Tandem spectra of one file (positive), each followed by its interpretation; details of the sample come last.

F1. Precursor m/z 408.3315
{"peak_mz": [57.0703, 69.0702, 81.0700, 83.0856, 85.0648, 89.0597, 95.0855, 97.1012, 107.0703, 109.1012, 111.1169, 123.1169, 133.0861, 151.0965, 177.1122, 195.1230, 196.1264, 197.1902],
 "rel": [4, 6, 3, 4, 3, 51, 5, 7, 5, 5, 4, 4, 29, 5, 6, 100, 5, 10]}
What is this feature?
Ion C21H46NO6+, likely [M+NH4]+ of C21H42O6; structure open. tR 4.8 min.
Assigned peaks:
  69.0702 = C5H9+
  83.0856 = C6H11+
  95.0855 = C7H11+
  97.1012 = C7H13+
  107.0703 = C4H11O3+
  109.1012 = C8H13+
  151.0965 = C6H15O4+
  195.1230 = C8H19O5+
  197.1902 = C13H25O+

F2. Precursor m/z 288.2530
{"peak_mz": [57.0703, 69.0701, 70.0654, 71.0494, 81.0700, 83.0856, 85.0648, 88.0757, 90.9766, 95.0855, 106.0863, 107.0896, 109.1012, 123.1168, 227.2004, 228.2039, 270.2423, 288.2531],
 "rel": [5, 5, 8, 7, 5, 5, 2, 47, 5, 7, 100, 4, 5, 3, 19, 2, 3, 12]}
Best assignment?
Lauryl diethanolamide, C16H33NO3, [M+H]+, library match (level 2). SMILES C(CCCCC)CCCCCC(=O)N(CCO)CCO Chain isomers are possible. Class: Lipids and lipid-like molecules / Fatty Acyls. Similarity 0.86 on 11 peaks. tR 4.8 min.
Assigned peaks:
  57.0703 = C4H9+
  70.0654 = C4H8N+
  81.0700 = C6H9+
  83.0856 = C6H11+
  88.0757 = C4H10NO+
  95.0855 = C7H11+
  106.0863 = C4H12NO2+
  109.1012 = C8H13+
  227.2004 = C14H27O2+ loss of C2H7NO
  270.2423 = C16H32NO2+ loss of H2O
  288.2531 = C16H34NO3+ precursor

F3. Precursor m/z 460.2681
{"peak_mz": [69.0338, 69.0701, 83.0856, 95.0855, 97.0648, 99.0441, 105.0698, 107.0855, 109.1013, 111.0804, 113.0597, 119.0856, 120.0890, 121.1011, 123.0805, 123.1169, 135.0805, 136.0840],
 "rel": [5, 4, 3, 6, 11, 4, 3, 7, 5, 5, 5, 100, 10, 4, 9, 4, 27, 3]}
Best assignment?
Unknown. tR 4.8 min.

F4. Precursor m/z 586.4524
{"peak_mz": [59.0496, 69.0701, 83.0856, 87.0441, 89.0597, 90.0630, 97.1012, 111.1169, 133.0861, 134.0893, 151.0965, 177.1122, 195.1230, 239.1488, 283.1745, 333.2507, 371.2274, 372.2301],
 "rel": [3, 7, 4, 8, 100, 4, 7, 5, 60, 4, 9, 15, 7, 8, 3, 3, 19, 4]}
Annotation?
Ion C29H64NO10+, likely [M+NH4]+ of C29H60O10; structure open. tR 4.8 min.
Assigned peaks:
  69.0701 = C5H9+
  83.0856 = C6H11+
  87.0441 = C4H7O2+
  89.0597 = C4H9O2+
  97.1012 = C7H13+
  111.1169 = C8H15+
  133.0861 = C6H13O3+
  151.0965 = C6H15O4+
  177.1122 = C8H17O4+
  195.1230 = C8H19O5+
  239.1488 = C10H23O6+
  371.2274 = C16H35O9+

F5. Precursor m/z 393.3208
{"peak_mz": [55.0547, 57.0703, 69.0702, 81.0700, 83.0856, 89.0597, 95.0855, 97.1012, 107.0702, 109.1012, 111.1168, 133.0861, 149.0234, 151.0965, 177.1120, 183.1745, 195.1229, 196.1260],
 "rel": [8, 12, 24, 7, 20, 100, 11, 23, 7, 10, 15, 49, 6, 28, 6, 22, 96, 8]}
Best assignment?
Ion C21H45O6+, likely [M+H]+ of C21H44O6; structure open. tR 4.8 min.
Assigned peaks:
  55.0547 = C4H7+
  57.0703 = C4H9+
  69.0702 = C5H9+
  81.0700 = C6H9+
  83.0856 = C6H11+
  95.0855 = C7H11+
  97.1012 = C7H13+
  107.0702 = C4H11O3+
  109.1012 = C8H13+
  111.1168 = C8H15+
  151.0965 = C6H15O4+
  183.1745 = C12H23O+
  195.1229 = C8H19O5+

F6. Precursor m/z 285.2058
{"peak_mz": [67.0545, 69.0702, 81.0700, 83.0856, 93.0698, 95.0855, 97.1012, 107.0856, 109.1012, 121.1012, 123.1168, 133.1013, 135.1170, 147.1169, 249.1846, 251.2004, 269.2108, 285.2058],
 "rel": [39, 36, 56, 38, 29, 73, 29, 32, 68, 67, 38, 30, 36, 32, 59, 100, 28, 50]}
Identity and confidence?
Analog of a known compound (O=C(O)CCCCCCCCCCC(=O)CCCCC(=O)O); mass difference -30.0106, -CH2O. So [M+H]+ of C16H28O4. The link is tentative. tR 4.8 min.
Assigned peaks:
  67.0545 = C5H7+
  69.0702 = C5H9+
  81.0700 = C6H9+
  83.0856 = C6H11+
  93.0698 = C7H9+
  95.0855 = C7H11+
  97.1012 = C7H13+
  107.0856 = C8H11+
  109.1012 = C8H13+
  133.1013 = C10H13+
  135.1170 = C10H15+
  147.1169 = C11H15+
  249.1846 = C16H25O2+ loss of 2 H2O
  285.2058 = C16H29O4+ precursor

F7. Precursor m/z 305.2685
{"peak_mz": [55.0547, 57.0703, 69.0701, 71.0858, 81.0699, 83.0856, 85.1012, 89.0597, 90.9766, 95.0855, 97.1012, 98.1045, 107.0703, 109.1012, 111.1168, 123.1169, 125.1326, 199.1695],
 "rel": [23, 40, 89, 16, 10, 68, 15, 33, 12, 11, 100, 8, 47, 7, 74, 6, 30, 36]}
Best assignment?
Ion C17H37O4+, likely [M+H]+ of C17H36O4; structure open. tR 4.9 min.
Assigned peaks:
  55.0547 = C4H7+
  57.0703 = C4H9+
  69.0701 = C5H9+
  71.0858 = C5H11+
  81.0699 = C6H9+
  83.0856 = C6H11+
  85.1012 = C6H13+
  95.0855 = C7H11+
  97.1012 = C7H13+
  107.0703 = C4H11O3+
  109.1012 = C8H13+
  111.1168 = C8H15+
  125.1326 = C9H17+

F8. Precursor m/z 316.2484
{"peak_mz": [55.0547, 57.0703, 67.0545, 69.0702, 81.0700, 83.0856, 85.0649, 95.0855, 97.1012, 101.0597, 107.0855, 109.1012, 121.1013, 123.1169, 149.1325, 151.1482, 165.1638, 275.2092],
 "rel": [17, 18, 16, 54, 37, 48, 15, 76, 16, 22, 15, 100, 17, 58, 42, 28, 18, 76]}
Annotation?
Ion formula C17H34NO4+; adduct and structure open. tR 4.9 min.
Assigned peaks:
  55.0547 = C4H7+
  57.0703 = C4H9+
  67.0545 = C5H7+
  69.0702 = C5H9+
  81.0700 = C6H9+
  83.0856 = C6H11+
  85.0649 = C5H9O+
  95.0855 = C7H11+
  97.1012 = C7H13+
  101.0597 = C5H9O2+
  107.0855 = C8H11+
  109.1012 = C8H13+
  149.1325 = C11H17+
  151.1482 = C11H19+
  165.1638 = C12H21+

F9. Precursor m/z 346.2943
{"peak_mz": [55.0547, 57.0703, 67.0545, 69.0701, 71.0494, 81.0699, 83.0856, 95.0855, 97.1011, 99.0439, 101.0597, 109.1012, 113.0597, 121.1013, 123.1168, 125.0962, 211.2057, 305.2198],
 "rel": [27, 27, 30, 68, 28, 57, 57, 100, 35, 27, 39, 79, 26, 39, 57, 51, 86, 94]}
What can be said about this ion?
Ion C19H40NO4+, likely [M+NH4]+ of C19H36O4; structure open. tR 4.9 min.
Assigned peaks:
  55.0547 = C4H7+
  57.0703 = C4H9+
  67.0545 = C5H7+
  69.0701 = C5H9+
  71.0494 = C4H7O+
  81.0699 = C6H9+
  83.0856 = C6H11+
  95.0855 = C7H11+
  97.1011 = C7H13+
  99.0439 = C5H7O2+
  101.0597 = C5H9O2+
  109.1012 = C8H13+
  113.0597 = C6H9O2+
  125.0962 = C8H13O+
  211.2057 = C14H27O+

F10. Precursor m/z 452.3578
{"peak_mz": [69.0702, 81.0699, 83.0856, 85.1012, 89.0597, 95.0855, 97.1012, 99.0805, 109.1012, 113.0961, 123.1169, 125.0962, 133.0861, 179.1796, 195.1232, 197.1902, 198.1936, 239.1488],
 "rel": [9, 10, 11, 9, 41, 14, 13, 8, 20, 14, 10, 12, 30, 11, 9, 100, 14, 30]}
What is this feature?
Ion C23H50NO7+, likely [M+NH4]+ of C23H46O7; structure open. tR 4.9 min.
Assigned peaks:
  69.0702 = C5H9+
  81.0699 = C6H9+
  83.0856 = C6H11+
  85.1012 = C6H13+
  89.0597 = C4H9O2+
  95.0855 = C7H11+
  97.1012 = C7H13+
  99.0805 = C6H11O+
  109.1012 = C8H13+
  113.0961 = C7H13O+
  125.0962 = C8H13O+
  133.0861 = C6H13O3+
  179.1796 = C13H23+
  195.1232 = C8H19O5+
  197.1902 = C13H25O+
  239.1488 = C10H23O6+

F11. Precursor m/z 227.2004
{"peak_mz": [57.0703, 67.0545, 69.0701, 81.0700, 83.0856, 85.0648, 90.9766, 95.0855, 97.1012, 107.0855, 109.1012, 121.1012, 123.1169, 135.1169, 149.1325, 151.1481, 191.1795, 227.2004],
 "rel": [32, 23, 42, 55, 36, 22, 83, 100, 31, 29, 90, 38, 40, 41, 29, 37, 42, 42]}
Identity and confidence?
Ion C14H27O2+, likely [M+H]+ of C14H26O2; structure open. Likely class: Fatty Acyls. tR 4.9 min.
Assigned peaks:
  57.0703 = C4H9+
  67.0545 = C5H7+
  69.0701 = C5H9+
  81.0700 = C6H9+
  83.0856 = C6H11+
  85.0648 = C5H9O+
  95.0855 = C7H11+
  97.1012 = C7H13+
  107.0855 = C8H11+
  109.1012 = C8H13+
  149.1325 = C11H17+ loss of C3H10O2
  151.1481 = C11H19+ loss of C3H8O2
  191.1795 = C14H23+ loss of 2 H2O
  227.2004 = C14H27O2+ precursor

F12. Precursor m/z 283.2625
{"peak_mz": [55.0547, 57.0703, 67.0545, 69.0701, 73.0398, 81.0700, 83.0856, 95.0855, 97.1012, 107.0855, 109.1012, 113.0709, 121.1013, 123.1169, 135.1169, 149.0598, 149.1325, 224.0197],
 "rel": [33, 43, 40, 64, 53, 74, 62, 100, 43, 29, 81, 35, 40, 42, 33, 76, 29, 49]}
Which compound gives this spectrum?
Ion C18H35O2+, likely [M+H]+ of C18H34O2; structure open. tR 4.9 min.
Assigned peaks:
  55.0547 = C4H7+
  57.0703 = C4H9+
  67.0545 = C5H7+
  69.0701 = C5H9+
  81.0700 = C6H9+
  83.0856 = C6H11+
  95.0855 = C7H11+
  97.1012 = C7H13+
  107.0855 = C8H11+
  109.1012 = C8H13+
  135.1169 = C10H15+
  149.1325 = C11H17+

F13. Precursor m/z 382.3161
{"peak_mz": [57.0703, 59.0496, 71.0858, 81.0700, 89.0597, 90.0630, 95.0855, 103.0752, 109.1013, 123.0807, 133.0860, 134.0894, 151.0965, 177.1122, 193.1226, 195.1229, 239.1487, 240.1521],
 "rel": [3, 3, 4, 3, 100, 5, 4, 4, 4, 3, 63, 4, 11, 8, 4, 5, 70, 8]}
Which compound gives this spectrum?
Ion C19H44NO6+, likely [M+NH4]+ of C19H40O6; structure open. Likely class: Organooxygen compounds. tR 4.9 min.
Assigned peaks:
  71.0858 = C5H11+
  89.0597 = C4H9O2+
  133.0860 = C6H13O3+
  151.0965 = C6H15O4+
  177.1122 = C8H17O4+
  195.1229 = C8H19O5+
  239.1487 = C10H23O6+
Structure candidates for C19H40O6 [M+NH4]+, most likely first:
  0.18 CCCCCCCC(C)OCCOCCOCCOCCOCCO
  0.06 3,6,9,12,15-Pentaoxatetracosan-1-ol, CCCCCCCCCOCCOCCOCCOCCOCCO
  0.05 CCCCCCC(CC)OCCOCCOCCOCCOCCO
  0.71 none of these

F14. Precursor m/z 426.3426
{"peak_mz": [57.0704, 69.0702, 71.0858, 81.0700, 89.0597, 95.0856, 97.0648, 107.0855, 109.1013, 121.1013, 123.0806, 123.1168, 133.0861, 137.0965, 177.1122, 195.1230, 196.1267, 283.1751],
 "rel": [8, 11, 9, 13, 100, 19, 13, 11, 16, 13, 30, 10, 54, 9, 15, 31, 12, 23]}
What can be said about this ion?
Ion C21H48NO7+, likely [M+NH4]+ of C21H44O7; structure open. Likely class: Organooxygen compounds. tR 5.0 min.
Assigned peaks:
  57.0704 = C4H9+
  69.0702 = C5H9+
  71.0858 = C5H11+
  81.0700 = C6H9+
  89.0597 = C4H9O2+
  95.0856 = C7H11+
  97.0648 = C6H9O+
  107.0855 = C8H11+
  109.1013 = C8H13+
  123.0806 = C8H11O+
  133.0861 = C6H13O3+
  137.0965 = C9H13O+
  177.1122 = C8H17O4+
  195.1230 = C8H19O5+
  283.1751 = C12H27O7+
Structure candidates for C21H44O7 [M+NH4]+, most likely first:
  0.26 CCCCCCCCCOCCOCCOCCOCCOCCOCCO
  0.74 none of these

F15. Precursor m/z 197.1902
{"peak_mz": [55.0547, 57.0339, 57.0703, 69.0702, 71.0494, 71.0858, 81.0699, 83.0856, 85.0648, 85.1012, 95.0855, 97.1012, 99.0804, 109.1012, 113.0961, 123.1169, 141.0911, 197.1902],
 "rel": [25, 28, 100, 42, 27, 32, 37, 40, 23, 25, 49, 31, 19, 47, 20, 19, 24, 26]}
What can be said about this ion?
Ion formula C13H25O+; adduct and structure open. tR 5.0 min.
Assigned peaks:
  55.0547 = C4H7+
  57.0339 = C3H5O+
  57.0703 = C4H9+
  69.0702 = C5H9+
  71.0494 = C4H7O+
  71.0858 = C5H11+
  81.0699 = C6H9+
  83.0856 = C6H11+
  85.0648 = C5H9O+
  85.1012 = C6H13+
  95.0855 = C7H11+
  97.1012 = C7H13+
  99.0804 = C6H11O+ loss of C7H14
  109.1012 = C8H13+ loss of C5H12O
  113.0961 = C7H13O+ loss of C6H12
  197.1902 = C13H25O+ precursor

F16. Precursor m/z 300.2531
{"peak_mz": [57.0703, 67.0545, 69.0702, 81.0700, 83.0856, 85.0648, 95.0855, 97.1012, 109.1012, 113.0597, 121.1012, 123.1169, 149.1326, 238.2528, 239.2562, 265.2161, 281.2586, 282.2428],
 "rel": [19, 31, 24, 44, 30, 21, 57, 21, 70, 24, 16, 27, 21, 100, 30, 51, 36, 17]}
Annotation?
Ion formula C17H34NO3+; adduct and structure open. tR 5.0 min.
Assigned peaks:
  57.0703 = C4H9+
  67.0545 = C5H7+
  69.0702 = C5H9+
  81.0700 = C6H9+
  83.0856 = C6H11+
  85.0648 = C5H9O+
  95.0855 = C7H11+
  97.1012 = C7H13+
  109.1012 = C8H13+
  113.0597 = C6H9O2+
  149.1326 = C11H17+
  238.2528 = C16H32N+ loss of CH2O3
  265.2161 = C17H29O2+ loss of H2O + NH3
  282.2428 = C17H32NO2+ loss of H2O

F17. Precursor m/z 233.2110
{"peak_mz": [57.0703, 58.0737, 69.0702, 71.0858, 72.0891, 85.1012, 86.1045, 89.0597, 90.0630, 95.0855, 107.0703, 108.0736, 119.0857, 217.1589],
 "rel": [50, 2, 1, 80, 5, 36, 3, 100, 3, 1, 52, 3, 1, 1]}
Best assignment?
Ion formula C13H29O3+; adduct and structure open. Likely class: Organooxygen compounds. tR 5.0 min.
Assigned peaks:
  57.0703 = C4H9+
  71.0858 = C5H11+
  85.1012 = C6H13+
  107.0703 = C4H11O3+

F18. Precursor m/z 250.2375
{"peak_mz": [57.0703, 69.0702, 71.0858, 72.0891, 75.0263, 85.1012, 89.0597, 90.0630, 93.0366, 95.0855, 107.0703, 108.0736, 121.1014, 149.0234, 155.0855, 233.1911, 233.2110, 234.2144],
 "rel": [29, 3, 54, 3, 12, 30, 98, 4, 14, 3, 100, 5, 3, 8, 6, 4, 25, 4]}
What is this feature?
Ion C13H32NO3+, likely [M+NH4]+ of C13H28O3; structure open. Likely class: Organooxygen compounds. tR 5.0 min.
Assigned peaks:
  57.0703 = C4H9+
  71.0858 = C5H11+
  85.1012 = C6H13+
  107.0703 = C4H11O3+
  233.2110 = C13H29O3+ loss of NH3
Structure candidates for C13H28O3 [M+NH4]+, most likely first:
  0.41 2-(2-nonoxyethoxy)ethanol, CCCCCCCCCOCCOCCO
  0.09 2-[2-(7-methyloctoxy)ethoxy]ethanol, CC(C)CCCCCCOCCOCCO
  0.04 2-[2-(6-methyloctoxy)ethoxy]ethanol, CCC(C)CCCCCOCCOCCO
  0.46 none of these

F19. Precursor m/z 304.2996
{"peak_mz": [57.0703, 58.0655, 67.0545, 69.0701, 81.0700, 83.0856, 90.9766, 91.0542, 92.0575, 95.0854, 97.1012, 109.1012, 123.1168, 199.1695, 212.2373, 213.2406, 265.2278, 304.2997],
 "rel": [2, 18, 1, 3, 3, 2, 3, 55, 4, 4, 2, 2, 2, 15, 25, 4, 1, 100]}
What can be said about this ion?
[M]+ of C21H38N: Benzododecinium, CCCCCCCCCCCC[N+](C)(C)Cc1ccccc1, or an isomer much like it. Likely class: Benzene and substituted derivatives. tR 5.0 min.
Assigned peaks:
  58.0655 = C3H8N+
  69.0701 = C5H9+
  81.0700 = C6H9+
  91.0542 = C7H7+
  95.0854 = C7H11+
  109.1012 = C8H13+
  212.2373 = C14H30N+ loss of C7H8
  304.2997 = C21H38N+ precursor
Structure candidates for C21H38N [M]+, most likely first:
  0.91 Benzododecinium, CCCCCCCCCCCC[N+](C)(C)Cc1ccccc1
  0.09 none of these

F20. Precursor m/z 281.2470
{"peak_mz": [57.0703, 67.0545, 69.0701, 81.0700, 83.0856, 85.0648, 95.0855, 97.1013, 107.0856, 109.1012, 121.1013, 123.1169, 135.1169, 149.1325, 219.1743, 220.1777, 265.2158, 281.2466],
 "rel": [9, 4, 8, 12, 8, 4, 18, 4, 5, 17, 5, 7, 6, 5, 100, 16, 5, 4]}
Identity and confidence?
Ion formula C18H33O2+; adduct and structure open. tR 5.0 min.
Assigned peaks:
  57.0703 = C4H9+
  67.0545 = C5H7+
  69.0701 = C5H9+
  81.0700 = C6H9+
  83.0856 = C6H11+
  85.0648 = C5H9O+
  95.0855 = C7H11+
  97.1013 = C7H13+
  107.0856 = C8H11+
  109.1012 = C8H13+
  135.1169 = C10H15+
  149.1325 = C11H17+
  219.1743 = C15H23O+ loss of C3H10O
  265.2158 = C17H29O2+ loss of CH4
  281.2466 = C18H33O2+ precursor

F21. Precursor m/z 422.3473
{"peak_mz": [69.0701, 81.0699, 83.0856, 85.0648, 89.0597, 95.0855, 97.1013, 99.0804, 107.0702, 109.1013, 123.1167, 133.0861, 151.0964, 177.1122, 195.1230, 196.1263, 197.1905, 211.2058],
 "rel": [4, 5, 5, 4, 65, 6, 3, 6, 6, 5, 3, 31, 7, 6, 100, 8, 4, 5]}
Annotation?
Ion C22H48NO6+, likely [M+NH4]+ of C22H44O6; structure open. tR 5.0 min.
Assigned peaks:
  81.0699 = C6H9+
  83.0856 = C6H11+
  85.0648 = C5H9O+
  95.0855 = C7H11+
  99.0804 = C6H11O+
  107.0702 = C4H11O3+
  109.1013 = C8H13+
  151.0964 = C6H15O4+
  195.1230 = C8H19O5+
  197.1905 = C13H25O+
  211.2058 = C14H27O+

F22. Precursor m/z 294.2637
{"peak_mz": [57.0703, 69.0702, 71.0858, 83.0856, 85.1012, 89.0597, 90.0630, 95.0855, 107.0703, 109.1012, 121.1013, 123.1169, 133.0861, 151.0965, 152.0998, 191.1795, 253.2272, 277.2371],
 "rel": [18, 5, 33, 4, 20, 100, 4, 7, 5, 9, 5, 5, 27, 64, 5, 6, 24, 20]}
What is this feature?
Ion C15H36NO4+, likely [M+NH4]+ of C15H32O4; structure open. tR 5.0 min.
Assigned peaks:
  57.0703 = C4H9+
  69.0702 = C5H9+
  71.0858 = C5H11+
  83.0856 = C6H11+
  85.1012 = C6H13+
  95.0855 = C7H11+
  107.0703 = C4H11O3+
  109.1012 = C8H13+
  151.0965 = C6H15O4+
  191.1795 = C14H23+
  277.2371 = C15H33O4+ loss of NH3
Structure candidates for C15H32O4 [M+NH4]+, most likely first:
  0.52 2-[2-(2-nonoxyethoxy)ethoxy]ethanol, CCCCCCCCCOCCOCCOCCO
  0.03 2-[2-[2-(7-methyloctoxy)ethoxy]ethoxy]ethanol, CC(C)CCCCCCOCCOCCOCCO
  0.45 none of these

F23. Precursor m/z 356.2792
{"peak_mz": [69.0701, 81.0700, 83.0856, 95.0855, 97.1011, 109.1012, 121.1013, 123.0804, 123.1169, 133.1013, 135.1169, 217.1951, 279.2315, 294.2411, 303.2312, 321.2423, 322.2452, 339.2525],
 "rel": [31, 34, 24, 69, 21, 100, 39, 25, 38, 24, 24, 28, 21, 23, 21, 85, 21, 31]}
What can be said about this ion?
Level 3: related to the [M+NH4]+ ion of Neodihydroprotolichesterinic acid, CC1C(=O)OC(CCCCCCCCCC(C)(C)C)C1C(=O)O, with +C (+12.0000 Da). Formula C20H34O4, [M+NH4]+. Treat the relationship as a lead only. tR 5.1 min.
Assigned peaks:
  69.0701 = C5H9+
  81.0700 = C6H9+
  83.0856 = C6H11+
  95.0855 = C7H11+
  97.1011 = C7H13+
  109.1012 = C8H13+
  123.0804 = C8H11O+
  133.1013 = C10H13+
  135.1169 = C10H15+
  303.2312 = C20H31O2+ loss of 2 H2O + NH3
  321.2423 = C20H33O3+ loss of H2O + NH3
  339.2525 = C20H35O4+ loss of NH3

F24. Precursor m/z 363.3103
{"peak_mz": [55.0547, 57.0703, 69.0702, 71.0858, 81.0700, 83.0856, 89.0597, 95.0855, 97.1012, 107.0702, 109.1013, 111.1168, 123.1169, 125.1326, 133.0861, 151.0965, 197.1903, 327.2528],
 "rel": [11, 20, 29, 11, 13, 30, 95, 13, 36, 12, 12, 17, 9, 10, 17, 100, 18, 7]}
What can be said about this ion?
Ion C20H43O5+, likely [M+H]+ of C20H42O5; structure open. tR 5.1 min.
Assigned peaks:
  55.0547 = C4H7+
  57.0703 = C4H9+
  69.0702 = C5H9+
  71.0858 = C5H11+
  81.0700 = C6H9+
  83.0856 = C6H11+
  95.0855 = C7H11+
  97.1012 = C7H13+
  107.0702 = C4H11O3+
  109.1013 = C8H13+
  111.1168 = C8H15+
  125.1326 = C9H17+
  151.0965 = C6H15O4+
  197.1903 = C13H25O+

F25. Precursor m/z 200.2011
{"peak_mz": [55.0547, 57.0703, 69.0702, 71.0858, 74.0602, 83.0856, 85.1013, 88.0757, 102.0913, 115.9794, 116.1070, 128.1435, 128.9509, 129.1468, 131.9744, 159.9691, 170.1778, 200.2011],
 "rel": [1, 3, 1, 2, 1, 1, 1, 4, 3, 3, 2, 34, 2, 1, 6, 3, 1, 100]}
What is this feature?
Ion C12H26NO+, likely [M+H]+ of C12H25NO; structure open. tR 5.1 min.
Assigned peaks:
  57.0703 = C4H9+
  69.0702 = C5H9+
  71.0858 = C5H11+
  74.0602 = C3H8NO+
  83.0856 = C6H11+
  88.0757 = C4H10NO+
  102.0913 = C5H12NO+ loss of C7H14
  116.1070 = C6H14NO+ loss of C6H12
  128.1435 = C8H18N+ loss of C4H8O
  200.2011 = C12H26NO+ precursor

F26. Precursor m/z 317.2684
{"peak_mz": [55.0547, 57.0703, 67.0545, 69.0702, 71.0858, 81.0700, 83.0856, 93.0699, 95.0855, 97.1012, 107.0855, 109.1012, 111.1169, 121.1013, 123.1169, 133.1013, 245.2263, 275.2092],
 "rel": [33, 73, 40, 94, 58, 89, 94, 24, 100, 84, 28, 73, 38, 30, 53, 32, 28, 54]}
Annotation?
Tentative: 9,10-Dihydroxystearic acid (C18H36O4, [M+H]+), CCCCCCCCC(O)C(O)CCCCCCCC(=O)O, or a close isomer. The spectrum does not place double bonds or branches. Compound class: Lipids and lipid-like molecules > Fatty Acyls. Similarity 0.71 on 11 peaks. tR 5.1 min.
Assigned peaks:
  55.0547 = C4H7+
  57.0703 = C4H9+
  67.0545 = C5H7+
  69.0702 = C5H9+
  71.0858 = C5H11+
  81.0700 = C6H9+
  83.0856 = C6H11+
  95.0855 = C7H11+
  97.1012 = C7H13+
  109.1012 = C8H13+

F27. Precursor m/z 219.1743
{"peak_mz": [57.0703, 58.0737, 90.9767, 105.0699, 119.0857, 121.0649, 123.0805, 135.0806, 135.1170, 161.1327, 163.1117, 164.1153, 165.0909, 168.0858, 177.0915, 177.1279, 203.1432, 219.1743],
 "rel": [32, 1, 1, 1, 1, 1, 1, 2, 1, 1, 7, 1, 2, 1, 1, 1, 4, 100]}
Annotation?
Ion C15H23O+, likely [M+H]+ of C15H22O; structure open. tR 5.1 min.
Assigned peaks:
  57.0703 = C4H9+
  119.0857 = C9H11+
  135.0806 = C9H11O+ loss of C6H12
  161.1327 = C12H17+ loss of C3H6O
  163.1117 = C11H15O+ loss of C4H8
  203.1432 = C14H19O+ loss of CH4
  219.1743 = C15H23O+ precursor
Structure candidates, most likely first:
  0.20 3,5-Di-tert-butylbenzaldehyde, CC(C)(C)c1cc(C=O)cc(C(C)(C)C)c1 as [M+H]+
  0.05 3,5-Di-tert-butyl-4-hydroxybenzyl alcohol, CC(C)(C)c1cc(CO)cc(C(C)(C)C)c1O as [M+H-H2O]+
  0.75 none of these

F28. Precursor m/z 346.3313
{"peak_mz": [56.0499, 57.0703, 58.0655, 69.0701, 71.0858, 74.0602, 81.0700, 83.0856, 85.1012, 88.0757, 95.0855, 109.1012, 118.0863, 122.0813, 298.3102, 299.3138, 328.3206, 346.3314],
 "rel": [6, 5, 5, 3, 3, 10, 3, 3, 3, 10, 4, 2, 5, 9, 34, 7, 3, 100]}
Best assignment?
Ion formula C20H44NO3+; adduct and structure open. tR 5.2 min.
Assigned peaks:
  56.0499 = C3H6N+
  57.0703 = C4H9+
  58.0655 = C3H8N+
  69.0701 = C5H9+
  71.0858 = C5H11+
  74.0602 = C3H8NO+
  81.0700 = C6H9+
  83.0856 = C6H11+
  85.1012 = C6H13+
  88.0757 = C4H10NO+
  95.0855 = C7H11+
  109.1012 = C8H13+
  118.0863 = C5H12NO2+
  122.0813 = C4H12NO3+
  298.3102 = C19H40NO+ loss of CH4O2
  328.3206 = C20H42NO2+ loss of H2O
  346.3314 = C20H44NO3+ precursor

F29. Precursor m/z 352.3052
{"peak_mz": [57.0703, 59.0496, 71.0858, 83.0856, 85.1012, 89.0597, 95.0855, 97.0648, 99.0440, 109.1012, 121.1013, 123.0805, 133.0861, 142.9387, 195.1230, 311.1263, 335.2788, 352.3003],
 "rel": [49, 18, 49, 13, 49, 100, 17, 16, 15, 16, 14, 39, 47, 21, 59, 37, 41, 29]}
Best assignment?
Ion C18H42NO5+, likely [M+NH4]+ of C18H38O5; structure open. tR 5.2 min.
Assigned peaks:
  57.0703 = C4H9+
  59.0496 = C3H7O+
  71.0858 = C5H11+
  83.0856 = C6H11+
  85.1012 = C6H13+
  95.0855 = C7H11+
  97.0648 = C6H9O+
  99.0440 = C5H7O2+
  109.1012 = C8H13+
  123.0805 = C8H11O+
  195.1230 = C8H19O5+
  335.2788 = C18H39O5+ loss of NH3
Structure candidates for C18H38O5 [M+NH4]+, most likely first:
  0.44 2-[2-[2-(2-decoxyethoxy)ethoxy]ethoxy]ethanol, CCCCCCCCCCOCCOCCOCCOCCO
  0.04 2-[2-[2-[2-(8-methylnonoxy)ethoxy]ethoxy]ethoxy]ethanol, CC(C)CCCCCCCOCCOCCOCCOCCO
  0.52 none of these

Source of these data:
Instrument: Q Exactive
Run type: blank
Study: Mice GI lumen contents
Keywords: Metabolomics, Mice, Mice GI contents
MassIVE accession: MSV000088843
